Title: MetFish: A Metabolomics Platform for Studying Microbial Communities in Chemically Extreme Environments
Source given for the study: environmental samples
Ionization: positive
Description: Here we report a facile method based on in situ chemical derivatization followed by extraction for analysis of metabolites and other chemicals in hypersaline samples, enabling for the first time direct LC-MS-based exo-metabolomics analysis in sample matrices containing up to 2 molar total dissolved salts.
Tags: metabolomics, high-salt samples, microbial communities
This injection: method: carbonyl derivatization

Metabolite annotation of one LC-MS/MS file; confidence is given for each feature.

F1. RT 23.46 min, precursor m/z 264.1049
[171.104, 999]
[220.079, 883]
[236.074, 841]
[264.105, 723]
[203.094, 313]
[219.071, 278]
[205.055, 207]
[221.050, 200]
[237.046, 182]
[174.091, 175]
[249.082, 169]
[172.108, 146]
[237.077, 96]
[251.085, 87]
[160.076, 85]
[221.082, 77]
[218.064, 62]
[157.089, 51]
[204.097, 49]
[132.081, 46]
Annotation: Likely formula C14H17NO2S ([M+H]+, ion C14H18NO2S+).
Peaks:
132.081 C9H10N+
160.076 C10H10NO+
218.064 C12H12NOS+ loss of C2H6O
220.079 C12H14NOS+ loss of C2H4O
264.105 precursor
Chance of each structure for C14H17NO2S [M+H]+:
ethyl (R)-5-(dimethylamino)naphthalene-1-sulfinate, CCOS(=O)c1cccc2c(N(C)C)cccc12: 0.11
5-ethylsulfonyl-N,N-dimethylnaphthalen-1-amine, CCS(=O)(=O)c1cccc2c(N(C)C)cccc12: 0.06
not listed: 0.83

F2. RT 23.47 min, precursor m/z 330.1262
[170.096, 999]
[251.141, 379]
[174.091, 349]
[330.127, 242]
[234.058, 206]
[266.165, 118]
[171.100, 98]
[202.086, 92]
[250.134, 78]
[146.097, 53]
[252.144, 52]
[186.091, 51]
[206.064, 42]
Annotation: Likely formula C17H19N3O2S ([M+H]+, ion C17H20N3O2S+). Class: Naphthalenes.
Peaks:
146.097 C10H12N+
170.096 C12H12N+
186.091 C12H12NO+
202.086 C12H12NO2+
206.064 C11H12NOS+
234.058 C12H12NO2S+ loss of C5H8N2
250.134 C16H16N3+ loss of CH4O2S
266.165 C17H20N3+ loss of O2S
330.127 precursor
Chance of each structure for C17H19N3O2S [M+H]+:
Cc1cc(C)n(S(=O)(=O)c2cccc3c(N(C)C)cccc23)n1 (in silico): 0.15
not listed: 0.85

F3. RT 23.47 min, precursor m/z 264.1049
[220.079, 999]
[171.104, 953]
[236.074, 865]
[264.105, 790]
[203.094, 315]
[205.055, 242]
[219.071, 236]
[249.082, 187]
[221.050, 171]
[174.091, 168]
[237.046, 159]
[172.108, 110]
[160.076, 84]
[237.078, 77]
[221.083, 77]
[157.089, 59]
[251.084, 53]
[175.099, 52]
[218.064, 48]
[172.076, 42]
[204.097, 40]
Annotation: Likely formula C14H17NO2S ([M+H]+, ion C14H18NO2S+).
Peaks:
160.076 C10H10NO+
172.076 C11H10NO+ loss of C3H8OS
218.064 C12H12NOS+ loss of C2H6O
220.079 C12H14NOS+ loss of C2H4O
264.105 precursor
Chance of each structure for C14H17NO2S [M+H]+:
ethyl (R)-5-(dimethylamino)naphthalene-1-sulfinate, CCOS(=O)c1cccc2c(N(C)C)cccc12: 0.11
5-ethylsulfonyl-N,N-dimethylnaphthalen-1-amine, CCS(=O)(=O)c1cccc2c(N(C)C)cccc12: 0.06
not listed: 0.83

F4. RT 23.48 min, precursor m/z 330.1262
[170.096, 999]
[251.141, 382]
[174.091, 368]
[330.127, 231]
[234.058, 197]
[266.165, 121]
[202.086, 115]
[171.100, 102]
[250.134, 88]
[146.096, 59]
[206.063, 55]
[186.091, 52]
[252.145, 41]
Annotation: Likely formula C17H19N3O2S ([M+H]+, ion C17H20N3O2S+).
Peaks:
146.096 C10H12N+
170.096 C12H12N+
186.091 C12H12NO+
202.086 C12H12NO2+
234.058 C12H12NO2S+ loss of C5H8N2
250.134 C16H16N3+ loss of CH4O2S
266.165 C17H20N3+ loss of O2S
330.127 precursor
Chance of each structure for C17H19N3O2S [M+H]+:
Cc1cc(C)n(S(=O)(=O)c2cccc3c(N(C)C)cccc23)n1 (in silico): 0.15
not listed: 0.85

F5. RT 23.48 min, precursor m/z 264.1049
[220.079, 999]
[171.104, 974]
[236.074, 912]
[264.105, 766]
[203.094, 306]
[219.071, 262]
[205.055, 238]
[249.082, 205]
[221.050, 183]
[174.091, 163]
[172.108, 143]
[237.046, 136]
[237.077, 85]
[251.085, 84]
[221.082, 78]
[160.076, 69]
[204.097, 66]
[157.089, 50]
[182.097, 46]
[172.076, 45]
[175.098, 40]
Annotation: Likely formula C14H17NO2S ([M+H]+, ion C14H18NO2S+). Class: Naphthalenes.
Peaks:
160.076 C10H10NO+
172.076 C11H10NO+ loss of C3H8OS
182.097 C13H12N+ loss of CH6O2S
220.079 C12H14NOS+ loss of C2H4O
264.105 precursor
Chance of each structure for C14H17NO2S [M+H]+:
ethyl (R)-5-(dimethylamino)naphthalene-1-sulfinate, CCOS(=O)c1cccc2c(N(C)C)cccc12: 0.11
5-ethylsulfonyl-N,N-dimethylnaphthalen-1-amine, CCS(=O)(=O)c1cccc2c(N(C)C)cccc12: 0.06
not listed: 0.83

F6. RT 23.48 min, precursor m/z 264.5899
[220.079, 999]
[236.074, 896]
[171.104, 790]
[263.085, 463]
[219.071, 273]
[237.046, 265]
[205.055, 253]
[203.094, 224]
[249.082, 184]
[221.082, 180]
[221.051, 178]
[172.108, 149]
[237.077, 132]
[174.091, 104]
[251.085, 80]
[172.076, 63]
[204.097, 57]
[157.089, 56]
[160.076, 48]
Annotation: Not annotated.

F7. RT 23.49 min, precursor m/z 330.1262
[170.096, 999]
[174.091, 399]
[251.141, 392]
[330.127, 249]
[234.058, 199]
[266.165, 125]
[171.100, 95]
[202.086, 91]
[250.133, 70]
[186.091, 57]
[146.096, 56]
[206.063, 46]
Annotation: Likely formula C17H19N3O2S ([M+H]+, ion C17H20N3O2S+). Class: Naphthalenes.
Peaks:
146.096 C10H12N+
170.096 C12H12N+
186.091 C12H12NO+
202.086 C12H12NO2+
206.063 C11H12NOS+
234.058 C12H12NO2S+ loss of C5H8N2
250.133 C16H16N3+ loss of CH4O2S
266.165 C17H20N3+ loss of O2S
330.127 precursor
Chance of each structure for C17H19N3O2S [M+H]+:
Cc1cc(C)n(S(=O)(=O)c2cccc3c(N(C)C)cccc23)n1 (in silico): 0.15
not listed: 0.85

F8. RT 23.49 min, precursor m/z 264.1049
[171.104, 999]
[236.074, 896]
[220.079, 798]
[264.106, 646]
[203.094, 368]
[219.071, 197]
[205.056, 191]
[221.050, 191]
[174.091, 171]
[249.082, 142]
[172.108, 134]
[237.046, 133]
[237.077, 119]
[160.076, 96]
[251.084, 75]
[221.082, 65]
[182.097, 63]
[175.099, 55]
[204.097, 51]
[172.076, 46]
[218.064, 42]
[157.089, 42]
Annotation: Likely formula C14H17NO2S ([M+H]+, ion C14H18NO2S+).
Peaks:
160.076 C10H10NO+
172.076 C11H10NO+ loss of C3H8OS
182.097 C13H12N+ loss of CH6O2S
218.064 C12H12NOS+ loss of C2H6O
220.079 C12H14NOS+ loss of C2H4O
264.106 precursor
Chance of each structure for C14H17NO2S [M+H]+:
ethyl (R)-5-(dimethylamino)naphthalene-1-sulfinate, CCOS(=O)c1cccc2c(N(C)C)cccc12: 0.11
5-ethylsulfonyl-N,N-dimethylnaphthalen-1-amine, CCS(=O)(=O)c1cccc2c(N(C)C)cccc12: 0.06
not listed: 0.83

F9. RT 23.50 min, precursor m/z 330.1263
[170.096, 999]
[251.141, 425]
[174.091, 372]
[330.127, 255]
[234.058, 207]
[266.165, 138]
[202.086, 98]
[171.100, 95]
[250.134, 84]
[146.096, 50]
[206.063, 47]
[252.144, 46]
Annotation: Likely formula C17H19N3O2S ([M+H]+, ion C17H20N3O2S+). Class: Naphthalenes.
Peaks:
146.096 C10H12N+
170.096 C12H12N+
202.086 C12H12NO2+
206.063 C11H12NOS+
234.058 C12H12NO2S+ loss of C5H8N2
250.134 C16H16N3+ loss of CH4O2S
266.165 C17H20N3+ loss of O2S
330.127 precursor
Chance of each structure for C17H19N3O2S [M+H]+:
Cc1cc(C)n(S(=O)(=O)c2cccc3c(N(C)C)cccc23)n1 (in silico): 0.15
not listed: 0.85

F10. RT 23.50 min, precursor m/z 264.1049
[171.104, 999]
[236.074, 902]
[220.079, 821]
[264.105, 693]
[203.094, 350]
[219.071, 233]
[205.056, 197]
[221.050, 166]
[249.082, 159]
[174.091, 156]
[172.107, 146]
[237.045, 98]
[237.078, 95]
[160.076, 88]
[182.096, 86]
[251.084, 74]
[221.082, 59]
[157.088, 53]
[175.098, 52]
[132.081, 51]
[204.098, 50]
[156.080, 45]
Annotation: Likely formula C14H17NO2S ([M+H]+, ion C14H18NO2S+). Class: Naphthalenes.
Peaks:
132.081 C9H10N+
156.080 C11H10N+
160.076 C10H10NO+
182.096 C13H12N+ loss of CH6O2S
220.079 C12H14NOS+ loss of C2H4O
264.105 precursor
Chance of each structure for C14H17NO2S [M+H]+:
ethyl (R)-5-(dimethylamino)naphthalene-1-sulfinate, CCOS(=O)c1cccc2c(N(C)C)cccc12: 0.11
5-ethylsulfonyl-N,N-dimethylnaphthalen-1-amine, CCS(=O)(=O)c1cccc2c(N(C)C)cccc12: 0.06
not listed: 0.83

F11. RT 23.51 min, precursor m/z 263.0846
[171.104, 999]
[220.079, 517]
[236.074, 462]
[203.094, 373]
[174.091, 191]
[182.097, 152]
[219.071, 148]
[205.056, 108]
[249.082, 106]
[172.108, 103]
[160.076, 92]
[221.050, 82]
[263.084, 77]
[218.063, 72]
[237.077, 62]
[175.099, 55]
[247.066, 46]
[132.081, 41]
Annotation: Likely formula C13H14N2O2S ([M+H]+, ion C13H15N2O2S+).
Peaks:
132.081 C9H10N+
160.076 C10H10NO+
182.097 C13H12N+ loss of H3NO2S
218.063 C12H12NOS+ loss of CH3NO
220.079 C12H14NOS+ loss of HNCO
263.084 precursor

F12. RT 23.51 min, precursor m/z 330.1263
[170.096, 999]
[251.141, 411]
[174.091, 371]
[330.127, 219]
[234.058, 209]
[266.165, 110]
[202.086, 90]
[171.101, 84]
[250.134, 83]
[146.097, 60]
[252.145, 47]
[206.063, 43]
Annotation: Likely formula C17H19N3O2S ([M+H]+, ion C17H20N3O2S+).
Peaks:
146.097 C10H12N+
170.096 C12H12N+
202.086 C12H12NO2+
206.063 C11H12NOS+
234.058 C12H12NO2S+ loss of C5H8N2
250.134 C16H16N3+ loss of CH4O2S
266.165 C17H20N3+ loss of O2S
330.127 precursor
Chance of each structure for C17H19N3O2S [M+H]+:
Cc1cc(C)n(S(=O)(=O)c2cccc3c(N(C)C)cccc23)n1 (in silico): 0.15
not listed: 0.85

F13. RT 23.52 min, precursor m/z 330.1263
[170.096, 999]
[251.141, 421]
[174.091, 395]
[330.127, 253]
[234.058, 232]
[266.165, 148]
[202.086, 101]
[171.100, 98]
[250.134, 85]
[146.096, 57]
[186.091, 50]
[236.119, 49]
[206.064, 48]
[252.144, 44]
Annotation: Likely formula C17H19N3O2S ([M+H]+, ion C17H20N3O2S+).
Peaks:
146.096 C10H12N+
170.096 C12H12N+
186.091 C12H12NO+
202.086 C12H12NO2+
206.064 C11H12NOS+
234.058 C12H12NO2S+ loss of C5H8N2
236.119 C15H14N3+ loss of C2H6O2S
250.134 C16H16N3+ loss of CH4O2S
266.165 C17H20N3+ loss of O2S
330.127 precursor
Chance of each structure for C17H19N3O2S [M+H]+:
Cc1cc(C)n(S(=O)(=O)c2cccc3c(N(C)C)cccc23)n1 (in silico): 0.15
not listed: 0.85

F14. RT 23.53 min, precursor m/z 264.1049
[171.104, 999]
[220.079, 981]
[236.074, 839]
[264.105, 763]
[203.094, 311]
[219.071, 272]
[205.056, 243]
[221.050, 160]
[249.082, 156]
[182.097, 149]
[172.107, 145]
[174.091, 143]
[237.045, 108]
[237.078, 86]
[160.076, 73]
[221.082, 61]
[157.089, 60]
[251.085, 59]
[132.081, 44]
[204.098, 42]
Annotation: Likely formula C14H17NO2S ([M+H]+, ion C14H18NO2S+).
Peaks:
132.081 C9H10N+
160.076 C10H10NO+
182.097 C13H12N+ loss of CH6O2S
220.079 C12H14NOS+ loss of C2H4O
264.105 precursor
Chance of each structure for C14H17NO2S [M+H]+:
ethyl (R)-5-(dimethylamino)naphthalene-1-sulfinate, CCOS(=O)c1cccc2c(N(C)C)cccc12: 0.11
5-ethylsulfonyl-N,N-dimethylnaphthalen-1-amine, CCS(=O)(=O)c1cccc2c(N(C)C)cccc12: 0.06
not listed: 0.83

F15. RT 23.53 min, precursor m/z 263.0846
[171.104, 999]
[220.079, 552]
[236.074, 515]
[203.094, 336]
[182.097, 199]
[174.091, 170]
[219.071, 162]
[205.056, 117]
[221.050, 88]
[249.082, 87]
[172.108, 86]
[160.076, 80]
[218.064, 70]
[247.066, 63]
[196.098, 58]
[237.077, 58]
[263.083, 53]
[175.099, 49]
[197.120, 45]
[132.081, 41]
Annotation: Likely formula C13H14N2O2S ([M+H]+, ion C13H15N2O2S+).
Peaks:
132.081 C9H10N+
160.076 C10H10NO+
182.097 C13H12N+ loss of H3NO2S
218.064 C12H12NOS+ loss of CH3NO
220.079 C12H14NOS+ loss of HNCO
263.083 precursor

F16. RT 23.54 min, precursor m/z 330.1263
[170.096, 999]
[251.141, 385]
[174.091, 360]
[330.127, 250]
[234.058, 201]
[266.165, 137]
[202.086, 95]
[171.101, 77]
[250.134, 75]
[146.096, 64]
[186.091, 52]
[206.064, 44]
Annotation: Likely formula C17H19N3O2S ([M+H]+, ion C17H20N3O2S+).
Peaks:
146.096 C10H12N+
170.096 C12H12N+
186.091 C12H12NO+
202.086 C12H12NO2+
206.064 C11H12NOS+
234.058 C12H12NO2S+ loss of C5H8N2
250.134 C16H16N3+ loss of CH4O2S
266.165 C17H20N3+ loss of O2S
330.127 precursor
Chance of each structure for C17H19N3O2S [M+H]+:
Cc1cc(C)n(S(=O)(=O)c2cccc3c(N(C)C)cccc23)n1 (in silico): 0.15
not listed: 0.85

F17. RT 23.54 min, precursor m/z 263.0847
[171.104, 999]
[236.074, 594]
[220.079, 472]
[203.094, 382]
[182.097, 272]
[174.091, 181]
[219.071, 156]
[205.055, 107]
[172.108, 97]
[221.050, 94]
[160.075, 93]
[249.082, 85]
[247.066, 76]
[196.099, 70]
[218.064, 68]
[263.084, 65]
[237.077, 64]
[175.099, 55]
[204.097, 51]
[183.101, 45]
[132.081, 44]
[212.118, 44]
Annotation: Likely formula C13H14N2O2S ([M+H]+, ion C13H15N2O2S+).
Peaks:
132.081 C9H10N+
160.075 C10H10NO+
182.097 C13H12N+ loss of H3NO2S
218.064 C12H12NOS+ loss of CH3NO
220.079 C12H14NOS+ loss of HNCO
263.084 precursor

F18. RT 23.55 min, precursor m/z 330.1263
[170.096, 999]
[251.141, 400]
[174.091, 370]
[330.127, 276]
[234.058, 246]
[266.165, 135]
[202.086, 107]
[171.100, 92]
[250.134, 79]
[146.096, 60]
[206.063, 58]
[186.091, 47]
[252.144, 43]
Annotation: Likely formula C17H19N3O2S ([M+H]+, ion C17H20N3O2S+).
Peaks:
146.096 C10H12N+
170.096 C12H12N+
186.091 C12H12NO+
202.086 C12H12NO2+
234.058 C12H12NO2S+ loss of C5H8N2
250.134 C16H16N3+ loss of CH4O2S
266.165 C17H20N3+ loss of O2S
330.127 precursor
Chance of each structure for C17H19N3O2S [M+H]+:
Cc1cc(C)n(S(=O)(=O)c2cccc3c(N(C)C)cccc23)n1 (in silico): 0.15
not listed: 0.85

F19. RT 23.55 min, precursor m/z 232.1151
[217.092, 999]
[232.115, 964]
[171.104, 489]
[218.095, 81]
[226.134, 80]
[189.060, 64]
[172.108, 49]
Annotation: Likely formula C14H17NS ([M+H]+, ion C14H18NS+).

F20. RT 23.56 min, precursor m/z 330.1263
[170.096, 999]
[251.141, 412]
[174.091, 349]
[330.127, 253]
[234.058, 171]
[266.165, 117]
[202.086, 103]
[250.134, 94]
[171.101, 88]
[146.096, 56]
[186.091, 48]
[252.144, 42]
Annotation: Likely formula C17H19N3O2S ([M+H]+, ion C17H20N3O2S+).
Peaks:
146.096 C10H12N+
170.096 C12H12N+
186.091 C12H12NO+
202.086 C12H12NO2+
234.058 C12H12NO2S+ loss of C5H8N2
250.134 C16H16N3+ loss of CH4O2S
266.165 C17H20N3+ loss of O2S
330.127 precursor
Chance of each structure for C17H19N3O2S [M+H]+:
Cc1cc(C)n(S(=O)(=O)c2cccc3c(N(C)C)cccc23)n1 (in silico): 0.15
not listed: 0.85
